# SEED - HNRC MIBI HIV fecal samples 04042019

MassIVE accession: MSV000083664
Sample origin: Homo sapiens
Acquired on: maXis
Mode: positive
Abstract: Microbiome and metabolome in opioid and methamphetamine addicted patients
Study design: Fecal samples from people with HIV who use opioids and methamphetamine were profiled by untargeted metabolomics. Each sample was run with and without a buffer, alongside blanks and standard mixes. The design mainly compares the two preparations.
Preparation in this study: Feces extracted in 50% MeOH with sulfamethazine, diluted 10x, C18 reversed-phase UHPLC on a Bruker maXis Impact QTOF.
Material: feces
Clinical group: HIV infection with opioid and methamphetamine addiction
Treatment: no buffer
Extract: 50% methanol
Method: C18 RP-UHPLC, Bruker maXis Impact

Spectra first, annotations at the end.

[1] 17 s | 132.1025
58.068 0.124; 70.064 0.055; 84.044 0.084 C4H6NO+; 84.081 0.562 C5H10N+; 85.086 0.070; 86.097 0.211 C5H12N+; 102.055 0.047 C4H8NO2+; 112.019 0.052; 113.030 0.049; 132.102 1.000 precursor
[2] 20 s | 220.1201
119.036 0.070 C5H3N4+; 121.051 0.033; 136.062 0.112 C5H6N5+; 148.062 1.000 C6H6N5+; 149.065 0.056; 160.063 0.197 C7H6N5+; 162.078 0.045 C7H8N5+; 202.109 0.069 C10H12N5+; 220.120 0.408 precursor
[3] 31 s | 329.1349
120.081 1.000 C8H10N+; 160.076 0.271 C10H10NO+; 166.087 0.340 C9H12NO2+; 178.087 0.573 C10H12NO2+; 192.065 0.131; 196.098 0.640 C10H14NO3+; 206.081 0.185; 224.092 0.430 C11H14NO4+; 233.092 0.192 C12H13N2O3+; 240.088 0.208 C11H14NO5+; 247.110 0.312; 265.119 0.154 C13H17N2O4+; 293.114 0.258 C14H17N2O5+; 311.123 0.377

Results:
1 (132.1025): Likely formula C6H13NO2 ([M+H]+, ion C6H14NO2+).
Candidates for C6H13NO2 [M+H]+, with the chance of each: 0.11 4-(2-Hydroxyethyl)morpholine, OCCN1CCOCC1; 0.89 something else
2 (220.1201): Ion formula C10H14N5O+; adduct and structure open.
3 (329.1349): Tentative composition C14H21N2O7+.
